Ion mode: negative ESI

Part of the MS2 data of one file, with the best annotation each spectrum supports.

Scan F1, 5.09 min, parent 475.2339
above 33% of base peak:
433.2227 [C24H33O7-] 475.2328 [C26H35O8- (precursor)]
8-33%:
75.0085 [C2H3O3-] 373.2022 [C22H29O5-] 391.2122 [C22H31O6-]
The ion is C26H35O8-.

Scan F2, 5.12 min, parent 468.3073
above 33% of base peak:
130.0874 [C6H12NO2-] 185.1659 [C10H21N2O-] 468.3077 [C24H42N3O6- (precursor)]
8-33%:
242.1875 [C12H24N3O2-] 328.1879 [C15H26N3O5-]
below 8%:
58.0295 [C2H4NO-] 73.0406 [C2H5N2O-] 342.2033 [C16H28N3O5-] 450.2958
Likely formula C24H43N3O6 ([M-H]-, ion C24H42N3O6-).

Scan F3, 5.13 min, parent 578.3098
above 33% of base peak:
293.2126 [C18H29O3-] 518.2891 [C25H45NO8P-] 578.3099 [C27H49NO10P- (precursor)]
8-33%:
532.3051 [C26H47NO8P-]
The ion is C27H49NO10P-.

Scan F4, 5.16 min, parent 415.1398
above 33% of base peak:
283.1703 [C19H23O2-] 327.1603 [C20H23O4-] 415.1405 [C22H23O8- (precursor)]
8-33%:
117.0195 [C4H5O4-] 149.0972 [C10H13O-] 161.0974 [C11H13O-] 177.0921 [C11H13O2-] 271.1343 [C17H19O3-]
The ion is C22H23O8-.

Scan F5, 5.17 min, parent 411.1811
above 33% of base peak:
367.1914 [C23H27O4-] 411.1812 [C24H27O6- (precursor)]
8-33%:
113.0246 [C5H5O3-] 167.0715 [C9H11O3-]
The ion is C24H27O6-. May be an in-source fragment.

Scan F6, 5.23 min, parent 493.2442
above 33% of base peak:
182.0585 [C9H10O4-•] 433.2227 [C24H33O7-] 465.2494 [C25H37O8-] 493.2441 [C26H37O9- (precursor)]
8-33%:
71.0137 [C3H3O2-] 117.0194 [C4H5O4-] 139.0401 [C7H7O3-] 347.1860 [C20H27O5-] 405.2277 [C23H33O6-] 461.2179 [C25H33O8-]
The ion is C26H37O9-.

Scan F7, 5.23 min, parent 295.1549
above 33% of base peak:
71.0501 [C4H7O-] 81.0346 [C5H5O-] 219.1391 [C14H19O2-] 263.1287 [C15H19O4-]
8-33%:
109.0661 [C7H9O-] 113.0609 [C6H9O2-] 135.0816 [C9H11O-] 149.0972 [C10H13O-] 163.1129 [C11H15O-] 281.1396 [C15H21O5-]
The ion is C16H23O5-.

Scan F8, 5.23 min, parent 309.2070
above 33% of base peak:
113.0972 [C7H13O-] 171.1029 [C9H15O3-] 195.1029 [C11H15O3-] 291.1968 [C18H27O3-] 309.2079 [C18H29O4- (precursor)]
8-33%:
219.1756 [C15H23O-]
below 8%:
57.0342 [C3H5O-]
The ion is C18H29O4-. Class: Fatty Acyls.

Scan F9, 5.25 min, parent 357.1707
above 33% of base peak:
117.0194 [C4H5O4-] 197.1336 [C15H17-] 357.1703 [C21H25O5- (precursor)]
8-33%:
73.0294 [C3H5O2-] 213.1650 [C16H21-] 253.1597 [C18H21O-] 257.1547 [C17H21O2-] 269.1909 [C19H25O-] 281.2484
below 8%:
71.0137 [C3H3O2-]
The ion is C21H25O5-.

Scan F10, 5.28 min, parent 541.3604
above 33% of base peak:
88.0403 [C3H6NO2-] 541.3611 [C27H49N4O7- (precursor)]
8-33%:
115.0513 [C4H7N2O2-] 256.2031 [C13H26N3O2-]
below 8%:
97.0407 [C4H5N2O-] 157.1345 [C8H17N2O-] 196.1093 [C9H14N3O2-] 201.1244 [C9H17N2O3-] 313.2242 [C15H29N4O3-] 399.2248 [C18H31N4O6-]
Likely formula C27H50N4O7 ([M-H]-, ion C27H49N4O7-).

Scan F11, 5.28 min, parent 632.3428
above 33% of base peak:
552.3407 [C27H46N5O7-] 596.3671 [C29H50N5O8-] 632.3438 [C29H51ClN5O8- (precursor)]
8-33%:
88.0403 [C3H6NO2-] 130.0622 [C4H8N3O2-] 267.1463 [C12H19N4O3-] 285.1577 [C12H21N4O4-] 296.1980 [C15H26N3O3-] 368.1938 [C16H26N5O5-]
below 8%:
278.1873 [C15H24N3O2-]
Likely formula C29H51N5O8 ([M+Cl]-, ion C29H51ClN5O8-).

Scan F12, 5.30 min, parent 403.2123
above 33% of base peak:
403.2128 [C23H31O6- (precursor)]
8-33%:
243.1394 [C16H19O2-] 285.1496 [C18H21O3-] 329.1758 [C20H25O4-] 343.1916 [C21H27O4-] 371.1866 [C22H27O5-]
below 8%:
57.0342 [C3H5O-] 283.1701 [C19H23O2-] 285.1863 [C19H25O2-] 325.1809 [C21H25O3-]
The ion is C23H31O6-.
